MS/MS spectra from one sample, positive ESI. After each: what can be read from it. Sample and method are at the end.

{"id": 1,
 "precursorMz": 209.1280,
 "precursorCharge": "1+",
 "ms2": [[105.0696, 4, "C8H9+"], [107.0603, 4, "C6H7N2+"], [107.0730, 16, "C7H9N+•"], [107.0811, 3, "C3H11N2O2+"], [109.0759, 27, "C6H9N2+"], [109.0841, 4], [110.0845, 3], [121.0759, 66, "C7H9N2+ (C4H8O2 lost)"], [121.0853, 10], [122.0589, 4], [122.0838, 18, "C7H10N2+•"], [122.0972, 17, "C8H12N+ (C3H5NO2 lost)"], [122.1019, 4], [122.1063, 7], [123.0924, 22, "C7H11N2+ (C4H6O2 lost)"], [131.0734, 3], [132.0800, 4, "C9H10N+ (C2H7NO2 lost)"], [133.0767, 12, "C8H9N2+ (C3H8O2 lost)"], [134.0833, 9, "C8H10N2+•"], [135.0925, 52, "C8H11N2+ (C3H6O2 lost)"], [136.1110, 5], [138.1277, 4, "C9H16N+ (C2HNO2 lost)"], [139.0867, 4, "C7H11N2O+ (C4H6O lost)"], [147.0912, 17, "C9H11N2+ (C2H6O2 lost)"], [147.1004, 4], [148.0986, 5], [149.1075, 4, "C9H13N2+ (C2H4O2 lost)"], [149.1117, 3], [151.1233, 8, "C9H15N2+ (C2H2O2 lost)"], [161.1061, 3], [162.1150, 3], [163.1231, 45, "C10H15N2+ (CH2O2 lost)"], [163.1315, 7], [181.1322, 5], [191.1175, 3, "C11H15N2O+ (H2O lost)"], [209.1292, 100, "C11H17N2O2+ precursor"]]}
Ion formula C11H17N2O2+; adduct and structure open.

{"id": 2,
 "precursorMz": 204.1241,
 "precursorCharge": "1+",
 "ms2": [[109.0513, 5, "C4H5N4+ (C6H9N lost)"], [119.0357, 35, "C5H3N4+ (C5H11N lost)"], [119.0443, 13], [119.0557, 2], [136.0623, 100, "C5H6N5+ (C5H8 lost)"], [136.0708, 18], [136.0862, 5, "C7H10N3+ (C3H4N2 lost)"], [136.0906, 5], [136.1227, 2]]}
Ion C10H14N5+, likely [M+H]+ of C10H13N5; structure open.

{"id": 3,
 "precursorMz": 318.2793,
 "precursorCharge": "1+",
 "ms2": [[105.0699, 33, "C8H9+"], [107.0856, 24, "C8H11+"], [109.1012, 22, "C8H13+"], [117.0699, 11, "C9H9+"], [119.0856, 20, "C9H11+"], [121.1013, 18, "C9H13+"], [123.1170, 8, "C9H15+"], [131.0857, 20, "C10H11+"], [133.1015, 100, "C10H13+"], [133.1283, 6], [135.1169, 15, "C10H15+"], [143.0856, 6, "C11H11+"], [145.1014, 39, "C11H13+"], [147.1170, 25, "C11H15+"], [149.1326, 20, "C11H17+"], [151.1118, 10, "C10H15O+"], [157.1013, 12, "C12H13+"], [159.1171, 63, "C12H15+"], [159.1465, 5], [161.1326, 13, "C12H17+"], [163.1118, 6, "C11H15O+"], [163.1480, 7, "C12H19+"], [171.1170, 10, "C13H15+"], [173.1326, 25, "C13H17+"], [175.1483, 8, "C13H19+"], [185.1325, 12], [187.1482, 16, "C14H19+"], [189.1638, 4], [199.1482, 13], [201.1638, 9, "C15H21+"], [213.1638, 16], [215.1796, 35, "C16H23+"], [215.1894, 5], [227.1795, 13], [241.1951, 10, "C18H25+ (C3H11NO lost)"], [283.2421, 15, "C21H31+ (H2O + NH3 lost)"]]}
Ion formula C21H36NO+; adduct and structure open. Likely class: Steroids and steroid derivatives.

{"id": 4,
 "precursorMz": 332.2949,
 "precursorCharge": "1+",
 "ms2": [[105.0698, 39, "C8H9+"], [107.0855, 45, "C8H11+"], [109.1012, 87, "C8H13+"], [117.0700, 7, "C9H9+"], [119.0857, 31, "C9H11+"], [121.1013, 35, "C9H13+"], [123.1167, 23, "C9H15+"], [131.0854, 23, "C10H11+"], [133.1014, 32, "C10H13+"], [135.1171, 56, "C10H15+"], [135.1249, 8], [145.1014, 39, "C11H13+"], [147.1169, 89, "C11H15+"], [147.1255, 11], [149.1326, 52, "C11H17+"], [149.1415, 7], [159.1170, 89, "C12H15+"], [159.1257, 12], [161.1327, 100, "C12H17+"], [161.1415, 22], [173.1326, 56, "C13H17+"], [173.1413, 8], [175.1482, 54, "C13H19+"], [175.1573, 8], [185.1328, 8], [187.1482, 71, "C14H19+"], [187.1573, 19], [199.1480, 17], [201.1637, 36, "C15H21+"], [201.1737, 8], [213.1639, 13], [227.1796, 16], [241.1953, 8], [257.2266, 15, "C19H29+ (C3H9NO lost)"], [283.2422, 56, "C21H31+ (CH7NO lost)"], [283.2539, 8]]}
Ion formula C22H38NO+; adduct and structure open. Likely class: Steroids and steroid derivatives.

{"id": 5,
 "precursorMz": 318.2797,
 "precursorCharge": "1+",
 "ms2": [[105.0697, 42, "C8H9+"], [107.0858, 52, "C8H11+"], [109.1010, 48, "C8H13+"], [109.1086, 7], [119.0859, 39, "C9H11+"], [121.1010, 50, "C9H13+"], [121.1099, 7], [123.1167, 20, "C9H15+"], [131.0862, 29, "C10H11+"], [133.1015, 29, "C10H13+"], [135.1170, 100, "C10H15+"], [137.1323, 7, "C10H17+"], [145.1019, 36, "C11H13+"], [145.1110, 6], [147.1171, 50, "C11H15+"], [149.1331, 27, "C11H17+"], [157.1006, 11, "C12H13+"], [159.1168, 85, "C12H15+"], [161.1326, 97, "C12H17+"], [161.1416, 28], [171.1173, 9, "C13H15+"], [173.1325, 44, "C13H17+"], [175.1479, 30, "C13H19+"], [187.1483, 50, "C14H19+"], [187.1569, 15], [199.1491, 20], [201.1645, 29, "C15H21+"], [213.1636, 25], [215.1794, 17, "C16H23+"], [227.1796, 15], [241.1954, 18, "C18H25+ (C3H11NO lost)"], [257.2257, 15, "C19H29+ (C2H7NO lost)"], [283.2420, 63, "C21H31+ (H2O + NH3 lost)"], [283.2532, 15], [300.2683, 9, "C21H34N+ (H2O lost)"], [318.2781, 26, "C21H36NO+ precursor"]]}
Ion formula C21H36NO+; adduct and structure open. Likely class: Steroids and steroid derivatives.

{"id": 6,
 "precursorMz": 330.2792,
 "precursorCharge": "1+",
 "ms2": [[105.0701, 30, "C8H9+"], [107.0855, 30, "C8H11+"], [109.1009, 24, "C8H13+"], [119.0857, 33, "C9H11+"], [121.1005, 21, "C9H13+"], [123.1167, 10, "C9H15+"], [131.0854, 42, "C10H11+"], [133.1014, 33, "C10H13+"], [135.1166, 23, "C10H15+"], [137.0972, 7], [145.1013, 25, "C11H13+"], [147.1166, 53, "C11H15+"], [149.1326, 54, "C11H17+"], [157.1008, 10, "C12H13+"], [159.1167, 49, "C12H15+"], [159.1255, 8], [161.1326, 100, "C12H17+"], [161.1414, 14], [171.1167, 27, "C13H15+"], [173.1333, 19, "C13H17+"], [175.1482, 21, "C13H19+"], [183.1165, 9], [185.1323, 21, "C14H17+"], [187.1479, 10, "C14H19+"], [189.1278, 11, "C13H17O+"], [197.1327, 8], [199.1481, 16, "C15H19+"], [211.1483, 15], [211.1588, 8], [215.1799, 10, "C16H23+"], [225.1634, 21], [225.1738, 7], [255.2105, 9, "C19H27+ (C3H9NO lost)"], [257.2254, 9], [281.2266, 38, "C21H29+ (CH7NO lost)"], [299.2374, 15, "C21H31O+ (CH5N lost)"]]}
Ion formula C22H36NO+; adduct and structure open. Likely class: Steroids and steroid derivatives.

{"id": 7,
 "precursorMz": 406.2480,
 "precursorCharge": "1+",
 "ms2": [[103.0542, 7, "C8H7+"], [112.1121, 6, "C7H14N+"], [131.0493, 100, "C9H7O+"], [131.0758, 6], [187.1227, 5, "C12H15N2+"], [188.1072, 99, "C12H14NO+"], [188.1388, 6, "C8H18N3O2+"], [189.1107, 3], [202.1226, 12, "C13H16NO+"], [202.1322, 2], [259.1801, 5, "C16H23N2O+"], [276.2068, 5, "C16H26N3O+"], [388.2376, 2], [389.2225, 2], [406.2486, 2, "C25H32N3O2+ precursor"]]}
Ion C25H32N3O2+, likely [M+H]+ of C25H31N3O2; structure open.
Ranked candidates for C25H31N3O2 [M+H]+: Maytenine, O=C(C=Cc1ccccc1)NCCCCNCCCNC(=O)C=Cc1ccccc1: 26%; NCCCCN(CCCNC(=O)C=Cc1ccccc1)C(=O)C=Cc1ccccc1 (in silico): 7%; something else: 67%

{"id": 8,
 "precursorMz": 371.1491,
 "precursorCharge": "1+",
 "ms2": [[131.0487, 7, "C9H7O+"], [135.0437, 15, "C8H7O2+ methylenedioxybenzyl or methoxybenzoyl"], [149.0230, 2, "C8H5O3+"], [151.0752, 100, "C9H11O2+"], [151.1039, 5], [161.0593, 20, "C10H9O2+"], [193.0854, 3, "C11H13O3+"], [199.0746, 4, "C13H11O2+"], [231.1012, 2, "C14H15O3+"], [303.1007, 3, "C20H15O3+ (CH8O3 lost)"], [304.1088, 2], [305.1160, 3], [335.1270, 20, "C21H19O4+ (2 H2O lost)"], [335.1388, 3], [353.1375, 31, "C21H21O5+ (H2O lost)"], [371.1478, 6, "C21H23O6+ precursor"]]}
[M+H]+, C21H22O6, COc1ccc(CC2C(=O)OCC2Cc2ccc3c(c2)OCO3)cc1OC, 4-(1,3-benzodioxol-5-ylmethyl)-3-[(3,4-dimethoxyphenyl)methyl]oxolan-2-one [level 2]. Class: Lignans, neolignans and related compounds / Furanoid lignans.
